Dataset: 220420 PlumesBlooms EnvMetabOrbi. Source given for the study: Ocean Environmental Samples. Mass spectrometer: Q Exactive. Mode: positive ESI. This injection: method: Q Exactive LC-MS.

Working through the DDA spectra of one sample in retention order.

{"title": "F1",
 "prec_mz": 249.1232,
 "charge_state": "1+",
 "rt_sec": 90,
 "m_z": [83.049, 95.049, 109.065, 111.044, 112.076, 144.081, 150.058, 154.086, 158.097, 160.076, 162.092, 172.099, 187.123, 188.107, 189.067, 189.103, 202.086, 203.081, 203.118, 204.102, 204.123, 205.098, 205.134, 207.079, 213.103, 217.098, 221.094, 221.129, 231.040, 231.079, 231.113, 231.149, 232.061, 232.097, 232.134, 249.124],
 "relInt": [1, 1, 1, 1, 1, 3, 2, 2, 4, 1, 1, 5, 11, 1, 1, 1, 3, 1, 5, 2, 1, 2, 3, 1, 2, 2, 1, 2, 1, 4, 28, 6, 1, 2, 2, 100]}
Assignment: The ion is C13H17N2O3+. Estimated probability 1.00.
Annotated peaks: 111.044: C6H7O2+; 144.081: C10H10N+; 154.086: C8H12NO2+ (C5H5NO lost); 158.097: C11H12N+ (C2H5NO3 lost); 187.123: C12H15N2+ (CH2O3 lost); 202.086: C12H12NO2+ (CH5NO lost); 203.081: C11H11N2O2+ (C2H6O lost); 203.118: C12H15N2O+ (CH2O2 lost); 204.102: C12H14NO2+ (CH3NO lost); 205.098: C11H13N2O2+ (C2H4O lost); 205.134: C12H17N2O+ (CO2 lost); 213.103: C13H13N2O+ (2 H2O lost); 217.098: C12H13N2O2+ (CH4O lost); 221.129: C12H17N2O2+ (CO lost); 231.113: C13H15N2O2+ (H2O lost); 232.097: C13H14NO3+ (NH3 lost); 249.124: precursor

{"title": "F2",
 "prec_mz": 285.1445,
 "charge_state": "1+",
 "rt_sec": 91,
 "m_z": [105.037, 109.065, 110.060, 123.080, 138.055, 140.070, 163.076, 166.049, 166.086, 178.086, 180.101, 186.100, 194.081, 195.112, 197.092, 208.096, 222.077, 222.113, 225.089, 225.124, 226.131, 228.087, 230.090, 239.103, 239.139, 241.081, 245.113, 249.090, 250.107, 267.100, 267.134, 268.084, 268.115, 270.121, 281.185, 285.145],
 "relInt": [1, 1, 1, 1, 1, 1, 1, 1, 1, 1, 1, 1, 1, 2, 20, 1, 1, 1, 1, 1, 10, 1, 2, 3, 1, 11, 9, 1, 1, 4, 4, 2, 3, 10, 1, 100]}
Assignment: The ion is C13H21N2O5+. Estimated probability 0.99.
Annotated peaks: 109.065: C7H9O+; 110.060: C6H8NO+; 123.080: C8H11O+; 138.055: C7H8NO2+; 140.070: C7H10NO2+; 163.076: C10H11O2+; 166.049: C8H8NO3+; 166.086: C9H12NO2+; 178.086: C10H12NO2+; 180.101: C10H14NO2+; 194.081: C10H12NO3+ (C3H9NO2 lost); 195.112: C10H15N2O2+ (C3H6O3 lost); 197.092: C9H13N2O3+ (C4H8O2 lost); 208.096: C11H14NO3+ (C2H7NO2 lost); 222.077: C11H12NO4+ (C2H9NO lost); 222.113: C12H16NO3+ (CH5NO2 lost); 225.124: C11H17N2O3+ (C2H4O2 lost); 226.131: C11H18N2O3+•; 228.087: C10H14NO5+ (C3H7N lost); 239.103: C11H15N2O4+ (C2H6O lost); 239.139: C12H19N2O3+ (CH2O2 lost); 241.081: C10H13N2O5+ (C3H8 lost); 245.113: C10H17N2O5+ (C3H4 lost); 250.107: C13H16NO4+ (H2O + NH3 lost); 267.134: C13H19N2O4+ (H2O lost); 270.121: C12H18N2O5+•; 285.145: precursor

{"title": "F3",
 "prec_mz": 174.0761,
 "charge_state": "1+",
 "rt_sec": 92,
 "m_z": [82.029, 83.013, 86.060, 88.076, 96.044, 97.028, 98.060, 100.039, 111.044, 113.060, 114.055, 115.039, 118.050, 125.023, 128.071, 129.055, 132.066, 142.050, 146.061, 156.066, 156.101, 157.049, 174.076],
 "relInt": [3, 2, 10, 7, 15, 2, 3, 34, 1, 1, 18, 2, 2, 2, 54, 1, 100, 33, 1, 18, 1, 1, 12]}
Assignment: The ion is C7H12NO4+. Estimated probability 1.00.
Annotated peaks: 86.060: C4H8NO+ (C3H4O3 lost); 88.076: C4H10NO+ (C3H2O3 lost); 96.044: C5H6NO+ (C2H6O3 lost); 100.039: C4H6NO2+ (C3H6O2 lost); 114.055: C5H8NO2+ (C2H4O2 lost); 128.071: C6H10NO2+ (CH2O2 lost); 132.066: C5H10NO3+ (C2H2O lost); 142.050: C6H8NO3+ (CH4O lost); 156.066: C7H10NO3+ (H2O lost); 174.076: precursor

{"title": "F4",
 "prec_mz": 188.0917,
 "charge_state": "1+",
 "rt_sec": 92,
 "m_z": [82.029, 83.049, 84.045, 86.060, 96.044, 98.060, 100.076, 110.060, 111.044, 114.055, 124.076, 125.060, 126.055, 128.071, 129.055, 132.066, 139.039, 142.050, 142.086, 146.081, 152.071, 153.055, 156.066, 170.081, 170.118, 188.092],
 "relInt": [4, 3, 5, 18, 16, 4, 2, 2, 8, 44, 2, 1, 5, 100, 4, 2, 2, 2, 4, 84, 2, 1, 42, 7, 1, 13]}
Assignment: The ion is C8H14NO4+. Estimated probability 1.00.
Annotated peaks: 84.045: C4H6NO+; 86.060: C4H8NO+; 96.044: C5H6NO+ (C3H8O3 lost); 111.044: C6H7O2+ (C2H7NO2 lost); 114.055: C5H8NO2+ (C3H6O2 lost); 126.055: C6H8NO2+ (C2H6O2 lost); 128.071: C6H10NO2+ (C2H4O2 lost); 129.055: C6H9O3+ (C2H5NO lost); 142.086: C7H12NO2+ (CH2O2 lost); 146.081: C6H12NO3+ (C2H2O lost); 156.066: C7H10NO3+ (CH4O lost); 170.081: C8H12NO3+ (H2O lost); 188.092: precursor

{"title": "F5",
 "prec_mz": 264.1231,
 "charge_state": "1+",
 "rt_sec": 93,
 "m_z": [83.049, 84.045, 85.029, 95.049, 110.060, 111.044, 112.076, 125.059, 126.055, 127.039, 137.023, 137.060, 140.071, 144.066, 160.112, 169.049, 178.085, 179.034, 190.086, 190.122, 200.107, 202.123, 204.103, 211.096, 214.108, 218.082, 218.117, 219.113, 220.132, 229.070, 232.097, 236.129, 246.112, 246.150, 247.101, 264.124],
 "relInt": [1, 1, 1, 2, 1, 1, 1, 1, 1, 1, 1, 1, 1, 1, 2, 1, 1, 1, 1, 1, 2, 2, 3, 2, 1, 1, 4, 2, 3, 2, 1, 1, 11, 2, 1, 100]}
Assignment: The ion is C14H18NO4+. Estimated probability 1.00.
Annotated peaks: 83.049: C5H7O+; 84.045: C4H6NO+; 85.029: C4H5O2+; 95.049: C6H7O+; 110.060: C6H8NO+; 111.044: C6H7O2+; 112.076: C6H10NO+; 125.059: C7H9O2+; 126.055: C6H8NO2+; 127.039: C6H7O3+; 137.023: C7H5O3+; 137.060: C8H9O2+; 140.071: C7H10NO2+; 144.066: C6H10NO3+; 160.112: C11H14N+; 169.049: C8H9O4+ (C6H9N lost); 178.085: C10H12NO2+ (C4H6O2 lost); 179.034: C9H7O4+ (C5H11N lost); 190.086: C11H12NO2+ (C3H6O2 lost); 190.122: C12H16NO+ (C2H2O3 lost); 200.107: C13H14NO+ (CH2O2 + H2O lost); 202.123: C13H16NO+ (CH2O3 lost); 204.103: C12H14NO2+ (C2H4O2 lost); 211.096: C11H15O4+ (C3H3N lost); 214.108: C10H16NO4+ (C4H2 lost); 218.082: C12H12NO3+ (C2H6O lost); 218.117: C13H16NO2+ (CH2O2 lost); 232.097: C13H14NO3+ (CH4O lost); 236.129: C13H18NO3+ (CO lost); 246.112: C14H16NO3+ (H2O lost); 264.124: precursor

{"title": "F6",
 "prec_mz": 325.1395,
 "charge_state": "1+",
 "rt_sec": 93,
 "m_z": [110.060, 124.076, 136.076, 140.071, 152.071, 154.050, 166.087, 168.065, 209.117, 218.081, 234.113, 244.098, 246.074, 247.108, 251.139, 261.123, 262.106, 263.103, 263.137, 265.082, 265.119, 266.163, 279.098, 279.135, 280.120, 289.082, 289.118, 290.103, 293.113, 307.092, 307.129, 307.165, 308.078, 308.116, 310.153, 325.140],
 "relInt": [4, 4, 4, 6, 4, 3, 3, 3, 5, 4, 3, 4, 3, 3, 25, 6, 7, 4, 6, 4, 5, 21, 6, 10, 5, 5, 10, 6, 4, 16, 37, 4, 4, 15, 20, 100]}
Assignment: The ion is C15H21N2O6+. Estimated probability 0.99.
Annotated peaks: 110.060: C6H8NO+; 124.076: C7H10NO+; 136.076: C8H10NO+; 140.071: C7H10NO2+; 152.071: C8H10NO2+; 154.050: C7H8NO3+; 166.087: C9H12NO2+; 168.065: C8H10NO3+; 209.117: C12H17O3+; 218.081: C12H12NO3+; 234.113: C13H16NO3+ (C2H5NO3 lost); 244.098: C14H14NO3+ (CH7NO3 lost); 247.108: C13H15N2O3+ (C2H6O3 lost); 251.139: C13H19N2O3+ (C2H2O3 lost); 261.123: C14H17N2O3+ (CH2O2 + H2O lost); 263.103: C13H15N2O4+ (C2H6O2 lost); 265.082: C12H13N2O5+ (C3H8O lost); 265.119: C13H17N2O4+ (C2H4O2 lost); 279.098: C13H15N2O5+ (C2H6O lost); 279.135: C14H19N2O4+ (CH2O2 lost); 289.118: C15H17N2O4+ (2 H2O lost); 290.103: C15H16NO5+ (H2O + NH3 lost); 293.113: C14H17N2O5+ (CH4O lost); 307.129: C15H19N2O5+ (H2O lost); 325.140: precursor

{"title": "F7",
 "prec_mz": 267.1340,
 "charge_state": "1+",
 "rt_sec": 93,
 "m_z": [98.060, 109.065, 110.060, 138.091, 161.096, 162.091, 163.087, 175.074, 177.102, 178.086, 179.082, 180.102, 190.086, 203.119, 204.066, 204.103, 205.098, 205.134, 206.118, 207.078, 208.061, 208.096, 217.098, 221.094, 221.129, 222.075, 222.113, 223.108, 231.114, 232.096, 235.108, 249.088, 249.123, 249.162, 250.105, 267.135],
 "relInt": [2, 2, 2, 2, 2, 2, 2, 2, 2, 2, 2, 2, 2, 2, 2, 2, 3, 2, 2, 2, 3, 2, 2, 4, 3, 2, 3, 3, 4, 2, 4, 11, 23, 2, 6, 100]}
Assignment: The ion is C13H19N2O4+. Estimated probability 0.95.
Annotated peaks: 98.060: C5H8NO+; 109.065: C7H9O+; 110.060: C6H8NO+; 138.091: C8H12NO+; 161.096: C11H13O+; 162.091: C10H12NO+; 163.087: C9H11N2O+; 177.102: C10H13N2O+ (C3H6O3 lost); 178.086: C10H12NO2+ (C3H7NO2 lost); 179.082: C9H11N2O2+ (C4H8O2 lost); 180.102: C10H14NO2+ (C3H5NO2 lost); 190.086: C11H12NO2+ (C2H7NO2 lost); 203.119: C12H15N2O+ (CH2O2 + H2O lost); 204.066: C11H10NO3+ (C2H9NO lost); 204.103: C12H14NO2+ (CH5NO2 lost); 205.098: C11H13N2O2+ (C2H6O2 lost); 205.134: C12H17N2O+ (CH2O3 lost); 206.118: C12H16NO2+ (CH3NO2 lost); 208.061: C10H10NO4+ (C3H9N lost); 208.096: C11H14NO3+ (C2H5NO lost); 217.098: C12H13N2O2+ (CH6O2 lost); 221.129: C12H17N2O2+ (CH2O2 lost); 222.113: C12H16NO3+ (CH3NO lost); 223.108: C11H15N2O3+ (C2H4O lost); 232.096: C13H14NO3+ (H2O + NH3 lost); 235.108: C12H15N2O3+ (CH4O lost); 249.123: C13H17N2O3+ (H2O lost); 267.135: precursor

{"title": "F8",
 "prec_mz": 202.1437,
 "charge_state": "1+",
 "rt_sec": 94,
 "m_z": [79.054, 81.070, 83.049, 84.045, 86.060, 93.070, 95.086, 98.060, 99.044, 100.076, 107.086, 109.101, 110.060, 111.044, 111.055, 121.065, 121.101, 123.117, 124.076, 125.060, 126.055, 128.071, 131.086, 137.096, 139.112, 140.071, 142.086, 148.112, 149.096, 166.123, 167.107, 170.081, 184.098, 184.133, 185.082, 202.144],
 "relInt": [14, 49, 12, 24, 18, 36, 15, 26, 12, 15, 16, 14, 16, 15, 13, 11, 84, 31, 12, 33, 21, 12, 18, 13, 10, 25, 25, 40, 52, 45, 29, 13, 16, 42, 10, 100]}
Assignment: C10H20NO3+; most likely C10H19NO3 as [M+H]+. No structure assigned. Estimated probability 0.80.
Annotated peaks: 79.054: C6H7+; 81.070: C6H9+; 83.049: C5H7O+; 84.045: C4H6NO+; 86.060: C4H8NO+; 93.070: C7H9+; 95.086: C7H11+; 98.060: C5H8NO+; 99.044: C5H7O2+; 100.076: C5H10NO+; 107.086: C8H11+ (C2H9NO3 lost); 109.101: C8H13+ (C2H7NO3 lost); 110.060: C6H8NO+ (C4H12O2 lost); 111.044: C6H7O2+ (C4H13NO lost); 121.065: C8H9O+ (C2H11NO2 lost); 121.101: C9H13+ (CH7NO3 lost); 123.117: C9H15+ (CH5NO3 lost); 124.076: C7H10NO+ (C3H10O2 lost); 125.060: C7H9O2+ (C3H11NO lost); 128.071: C6H10NO2+ (C4H10O lost); 131.086: C10H11+ (H9NO3 lost); 137.096: C9H13O+ (CH7NO2 lost); 139.112: C9H15O+ (CH5NO2 lost); 140.071: C7H10NO2+ (C3H10O lost); 142.086: C7H12NO2+ (C3H8O lost); 148.112: C10H14N+ (3 H2O lost); 149.096: C10H13O+ (2 H2O + NH3 lost); 166.123: C10H16NO+ (2 H2O lost); 167.107: C10H15O2+ (H2O + NH3 lost); 184.133: C10H18NO2+ (H2O lost); 202.144: precursor

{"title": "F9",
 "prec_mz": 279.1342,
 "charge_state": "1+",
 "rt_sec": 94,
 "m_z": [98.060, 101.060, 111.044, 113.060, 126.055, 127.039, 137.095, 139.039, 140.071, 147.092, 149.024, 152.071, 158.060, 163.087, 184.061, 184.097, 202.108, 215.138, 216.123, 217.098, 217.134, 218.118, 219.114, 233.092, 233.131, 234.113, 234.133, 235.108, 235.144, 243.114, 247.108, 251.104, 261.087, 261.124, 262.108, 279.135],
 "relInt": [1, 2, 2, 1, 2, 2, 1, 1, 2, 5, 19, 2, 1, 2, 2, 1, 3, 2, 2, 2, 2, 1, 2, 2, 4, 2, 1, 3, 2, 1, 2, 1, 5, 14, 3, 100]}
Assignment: The ion is C14H19N2O4+. Estimated probability 0.94.
Annotated peaks: 98.060: C5H8NO+; 101.060: C5H9O2+; 111.044: C6H7O2+; 113.060: C6H9O2+; 126.055: C6H8NO2+; 127.039: C6H7O3+; 137.095: C9H13O+; 139.039: C7H7O3+; 140.071: C7H10NO2+; 147.092: C9H11N2+; 149.024: C8H5O3+; 152.071: C8H10NO2+; 158.060: C10H8NO+; 163.087: C9H11N2O+; 184.061: C8H10NO4+ (C6H9N lost); 184.097: C9H14NO3+ (C5H5NO lost); 202.108: C9H16NO4+ (C5H3N lost); 217.098: C12H13N2O2+ (C2H6O2 lost); 217.134: C13H17N2O+ (CH2O3 lost); 218.118: C13H16NO2+ (CH3NO2 lost); 233.092: C12H13N2O3+ (C2H6O lost); 234.113: C13H16NO3+ (CH3NO lost); 235.108: C12H15N2O3+ (C2H4O lost); 235.144: C13H19N2O2+ (CO2 lost); 243.114: C14H15N2O2+ (2 H2O lost); 247.108: C13H15N2O3+ (CH4O lost); 251.104: C12H15N2O4+ (C2H4 lost); 261.124: C14H17N2O3+ (H2O lost); 262.108: C14H16NO4+ (NH3 lost); 279.135: precursor

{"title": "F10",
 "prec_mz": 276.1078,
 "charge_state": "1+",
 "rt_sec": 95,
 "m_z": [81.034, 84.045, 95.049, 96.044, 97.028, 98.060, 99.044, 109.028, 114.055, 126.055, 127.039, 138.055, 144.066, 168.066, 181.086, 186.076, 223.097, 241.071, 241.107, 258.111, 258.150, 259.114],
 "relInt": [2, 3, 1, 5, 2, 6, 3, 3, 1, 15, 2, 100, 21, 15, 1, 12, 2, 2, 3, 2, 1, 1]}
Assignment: The ion is C11H18NO7+. Estimated probability 1.00.
Annotated peaks: 96.044: C5H6NO+; 98.060: C5H8NO+; 126.055: C6H8NO2+; 138.055: C7H8NO2+; 144.066: C6H10NO3+; 168.066: C8H10NO3+; 186.076: C8H12NO4+ (C3H6O3 lost)

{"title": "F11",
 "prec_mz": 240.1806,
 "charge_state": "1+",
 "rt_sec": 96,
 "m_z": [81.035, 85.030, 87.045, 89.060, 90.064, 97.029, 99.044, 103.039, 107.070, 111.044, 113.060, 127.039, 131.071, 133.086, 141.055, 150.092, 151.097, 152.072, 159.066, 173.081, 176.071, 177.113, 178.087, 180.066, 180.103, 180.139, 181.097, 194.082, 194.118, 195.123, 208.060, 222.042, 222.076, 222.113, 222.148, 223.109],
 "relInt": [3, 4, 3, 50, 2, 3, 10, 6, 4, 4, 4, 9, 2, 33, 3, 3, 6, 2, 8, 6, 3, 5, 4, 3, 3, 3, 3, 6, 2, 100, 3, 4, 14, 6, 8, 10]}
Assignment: C10H26NO5+; most likely C10H22O5 as [M+NH4]+. No structure assigned. Estimated probability 0.90.
Annotated peaks: 89.060: C4H9O2+; 99.044: C5H7O2+; 103.039: C4H7O3+; 107.070: C4H11O3+; 151.097: C6H15O4+ (C4H11NO lost); 177.113: C8H17O4+ (C2H9NO lost); 195.123: C8H19O5+ (C2H7N lost)
Ranked candidates for C10H22O5 [M+NH4]+: 3,6,9,12-Tetraoxatetradecan-1-ol, CCOCCOCCOCCOCCO 0.43; other 0.57

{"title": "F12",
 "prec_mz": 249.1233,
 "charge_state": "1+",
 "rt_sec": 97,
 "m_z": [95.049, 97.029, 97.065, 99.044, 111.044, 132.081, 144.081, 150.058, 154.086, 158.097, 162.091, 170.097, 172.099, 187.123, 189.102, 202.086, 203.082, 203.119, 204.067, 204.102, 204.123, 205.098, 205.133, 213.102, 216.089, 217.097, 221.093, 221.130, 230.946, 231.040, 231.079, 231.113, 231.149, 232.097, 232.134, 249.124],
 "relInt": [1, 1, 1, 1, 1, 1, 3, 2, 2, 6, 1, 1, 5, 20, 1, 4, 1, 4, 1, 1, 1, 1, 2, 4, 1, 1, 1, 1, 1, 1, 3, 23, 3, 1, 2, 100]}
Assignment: The ion is C13H17N2O3+. Estimated probability 1.00.
Annotated peaks: 111.044: C6H7O2+; 144.081: C10H10N+; 154.086: C8H12NO2+ (C5H5NO lost); 158.097: C11H12N+ (C2H5NO3 lost); 162.091: C10H12NO+ (C3H5NO2 lost); 170.097: C12H12N+ (CH5NO3 lost); 172.099: C11H12N2+•; 187.123: C12H15N2+ (CH2O3 lost); 189.102: C11H13N2O+ (C2H4O2 lost); 202.086: C12H12NO2+ (CH5NO lost); 203.082: C11H11N2O2+ (C2H6O lost); 203.119: C12H15N2O+ (CH2O2 lost); 204.102: C12H14NO2+ (CH3NO lost); 205.098: C11H13N2O2+ (C2H4O lost); 205.133: C12H17N2O+ (CO2 lost); 213.102: C13H13N2O+ (2 H2O lost); 217.097: C12H13N2O2+ (CH4O lost); 221.130: C12H17N2O2+ (CO lost); 231.113: C13H15N2O2+ (H2O lost); 232.097: C13H14NO3+ (NH3 lost); 249.124: precursor

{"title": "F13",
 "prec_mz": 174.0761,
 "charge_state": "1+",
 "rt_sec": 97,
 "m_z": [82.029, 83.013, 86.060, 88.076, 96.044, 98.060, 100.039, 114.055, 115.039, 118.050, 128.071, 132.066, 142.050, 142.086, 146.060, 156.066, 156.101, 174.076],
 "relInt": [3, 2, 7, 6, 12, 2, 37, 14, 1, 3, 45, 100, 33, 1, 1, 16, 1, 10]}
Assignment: C7H12NO4+; most likely C7H11NO4 as [M+H]+. No structure assigned. Estimated probability 0.99.
Annotated peaks: 86.060: C4H8NO+ (C3H4O3 lost); 88.076: C4H10NO+ (C3H2O3 lost); 96.044: C5H6NO+ (C2H6O3 lost); 100.039: C4H6NO2+ (C3H6O2 lost); 114.055: C5H8NO2+ (C2H4O2 lost); 128.071: C6H10NO2+ (CH2O2 lost); 132.066: C5H10NO3+ (C2H2O lost); 142.050: C6H8NO3+ (CH4O lost); 156.066: C7H10NO3+ (H2O lost); 174.076: precursor

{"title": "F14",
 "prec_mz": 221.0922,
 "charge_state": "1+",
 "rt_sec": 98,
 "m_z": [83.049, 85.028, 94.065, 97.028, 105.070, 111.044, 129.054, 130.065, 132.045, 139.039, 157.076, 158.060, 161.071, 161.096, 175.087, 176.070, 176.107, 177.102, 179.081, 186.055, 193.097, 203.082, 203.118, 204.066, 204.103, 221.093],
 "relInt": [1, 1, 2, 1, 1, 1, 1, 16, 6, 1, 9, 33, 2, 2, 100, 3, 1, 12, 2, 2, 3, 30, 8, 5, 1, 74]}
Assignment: The ion is C11H13N2O3+. Estimated probability 1.00.
Annotated peaks: 130.065: C9H8N+ (C2H5NO3 lost); 132.045: C8H6NO+ (C3H7NO2 lost); 157.076: C10H9N2+ (CH2O2 + H2O lost); 158.060: C10H8NO+ (CH5NO2 lost); 175.087: C10H11N2O+ (CH2O2 lost); 177.102: C10H13N2O+ (CO2 lost); 203.082: C11H11N2O2+ (H2O lost); 204.066: C11H10NO3+ (NH3 lost); 221.093: precursor

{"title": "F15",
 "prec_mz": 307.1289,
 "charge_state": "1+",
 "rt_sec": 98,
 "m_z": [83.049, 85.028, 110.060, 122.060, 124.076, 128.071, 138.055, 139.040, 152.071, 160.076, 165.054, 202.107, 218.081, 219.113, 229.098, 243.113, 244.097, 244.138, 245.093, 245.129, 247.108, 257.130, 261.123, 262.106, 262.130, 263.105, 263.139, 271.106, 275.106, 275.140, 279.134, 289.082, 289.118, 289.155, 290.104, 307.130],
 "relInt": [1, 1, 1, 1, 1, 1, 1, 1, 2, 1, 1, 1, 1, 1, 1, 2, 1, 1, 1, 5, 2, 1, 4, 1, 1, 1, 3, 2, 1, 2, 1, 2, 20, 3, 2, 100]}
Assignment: The ion is C15H19N2O5+. Estimated probability 1.00.
Annotated peaks: 83.049: C5H7O+; 85.028: C4H5O2+; 110.060: C6H8NO+; 122.060: C7H8NO+; 124.076: C7H10NO+; 128.071: C6H10NO2+; 138.055: C7H8NO2+; 139.040: C7H7O3+; 152.071: C8H10NO2+; 160.076: C10H10NO+; 165.054: C9H9O3+; 202.107: C9H16NO4+; 218.081: C12H12NO3+ (C3H7NO2 lost); 219.113: C12H15N2O2+ (C3H4O3 lost); 229.098: C13H13N2O2+ (C2H6O3 lost); 243.113: C14H15N2O2+ (CH2O2 + H2O lost); 244.097: C14H14NO3+ (CH5NO2 lost); 245.093: C13H13N2O3+ (C2H6O2 lost); 245.129: C14H17N2O2+ (CH2O3 lost); 247.108: C13H15N2O3+ (C2H4O2 lost); 261.123: C14H17N2O3+ (CH2O2 lost); 263.139: C14H19N2O3+ (CO2 lost); 279.134: C14H19N2O4+ (CO lost); 289.118: C15H17N2O4+ (H2O lost); 307.130: precursor

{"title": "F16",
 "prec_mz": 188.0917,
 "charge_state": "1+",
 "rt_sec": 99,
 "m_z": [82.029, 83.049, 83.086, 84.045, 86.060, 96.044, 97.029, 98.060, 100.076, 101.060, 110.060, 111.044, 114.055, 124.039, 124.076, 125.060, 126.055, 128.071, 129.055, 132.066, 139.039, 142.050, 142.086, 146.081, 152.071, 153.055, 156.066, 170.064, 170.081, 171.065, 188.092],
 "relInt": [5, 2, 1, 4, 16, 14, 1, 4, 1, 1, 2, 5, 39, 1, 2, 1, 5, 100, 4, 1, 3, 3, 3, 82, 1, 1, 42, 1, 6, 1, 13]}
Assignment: The ion is C8H14NO4+. Likely class: Organooxygen compounds. Estimated probability 1.00.
Annotated peaks: 82.029: C4H4NO+; 84.045: C4H6NO+; 86.060: C4H8NO+; 96.044: C5H6NO+ (C3H8O3 lost); 111.044: C6H7O2+ (C2H7NO2 lost); 114.055: C5H8NO2+ (C3H6O2 lost); 126.055: C6H8NO2+ (C2H6O2 lost); 128.071: C6H10NO2+ (C2H4O2 lost); 146.081: C6H12NO3+ (C2H2O lost); 156.066: C7H10NO3+ (CH4O lost); 170.081: C8H12NO3+ (H2O lost); 188.092: precursor

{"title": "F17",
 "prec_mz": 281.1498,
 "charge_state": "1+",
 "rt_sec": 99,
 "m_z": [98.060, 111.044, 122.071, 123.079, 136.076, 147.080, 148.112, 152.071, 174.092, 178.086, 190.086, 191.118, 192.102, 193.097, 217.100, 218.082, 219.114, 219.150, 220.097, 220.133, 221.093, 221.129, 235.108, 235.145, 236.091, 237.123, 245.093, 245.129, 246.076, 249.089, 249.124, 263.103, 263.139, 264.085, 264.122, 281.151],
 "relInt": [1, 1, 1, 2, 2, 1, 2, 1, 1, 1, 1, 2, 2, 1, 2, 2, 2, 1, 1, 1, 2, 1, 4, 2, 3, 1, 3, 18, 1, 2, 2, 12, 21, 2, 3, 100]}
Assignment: The ion is C14H21N2O4+. Estimated probability 0.95.
Annotated peaks: 98.060: C5H8NO+; 111.044: C6H7O2+; 136.076: C8H10NO+; 147.080: C10H11O+; 148.112: C10H14N+; 152.071: C8H10NO2+; 174.092: C11H12NO+; 178.086: C10H12NO2+; 190.086: C11H12NO2+ (C3H9NO2 lost); 191.118: C11H15N2O+ (C3H6O3 lost); 192.102: C11H14NO2+ (C3H7NO2 lost); 193.097: C10H13N2O2+ (C4H8O2 lost); 218.082: C12H12NO3+ (C2H9NO lost); 219.150: C13H19N2O+ (CH2O3 lost); 220.097: C12H14NO3+ (C2H7NO lost); 220.133: C13H18NO2+ (CH3NO2 lost); 221.129: C12H17N2O2+ (C2H4O2 lost); 235.108: C12H15N2O3+ (C2H6O lost); 237.123: C12H17N2O3+ (C2H4O lost); 245.129: C14H17N2O2+ (2 H2O lost); 249.124: C13H17N2O3+ (CH4O lost); 263.139: C14H19N2O3+ (H2O lost); 281.151: precursor

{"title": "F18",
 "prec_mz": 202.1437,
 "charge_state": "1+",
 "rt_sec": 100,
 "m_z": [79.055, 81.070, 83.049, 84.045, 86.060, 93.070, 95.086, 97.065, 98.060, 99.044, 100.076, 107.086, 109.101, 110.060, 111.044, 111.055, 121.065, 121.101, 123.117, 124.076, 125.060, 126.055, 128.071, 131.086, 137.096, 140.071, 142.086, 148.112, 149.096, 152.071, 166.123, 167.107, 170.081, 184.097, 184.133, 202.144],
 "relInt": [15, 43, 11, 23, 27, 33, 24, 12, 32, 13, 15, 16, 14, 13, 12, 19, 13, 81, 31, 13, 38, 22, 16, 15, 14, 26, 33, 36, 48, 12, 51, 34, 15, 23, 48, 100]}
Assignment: C10H20NO3+; most likely C10H19NO3 as [M+H]+. No structure assigned. Estimated probability 0.88.
Annotated peaks: 79.055: C6H7+; 81.070: C6H9+; 83.049: C5H7O+; 84.045: C4H6NO+; 86.060: C4H8NO+; 93.070: C7H9+; 95.086: C7H11+; 97.065: C6H9O+; 98.060: C5H8NO+; 99.044: C5H7O2+; 100.076: C5H10NO+; 107.086: C8H11+ (C2H9NO3 lost); 109.101: C8H13+ (C2H7NO3 lost); 110.060: C6H8NO+ (C4H12O2 lost); 111.044: C6H7O2+ (C4H13NO lost); 121.065: C8H9O+ (C2H11NO2 lost); 121.101: C9H13+ (CH7NO3 lost); 123.117: C9H15+ (CH5NO3 lost); 124.076: C7H10NO+ (C3H10O2 lost); 125.060: C7H9O2+ (C3H11NO lost); 128.071: C6H10NO2+ (C4H10O lost); 131.086: C10H11+ (H9NO3 lost); 137.096: C9H13O+ (CH7NO2 lost); 140.071: C7H10NO2+ (C3H10O lost); 142.086: C7H12NO2+ (C3H8O lost); 148.112: C10H14N+ (3 H2O lost); 149.096: C10H13O+ (2 H2O + NH3 lost); 166.123: C10H16NO+ (2 H2O lost); 167.107: C10H15O2+ (H2O + NH3 lost); 184.133: C10H18NO2+ (H2O lost); 202.144: precursor
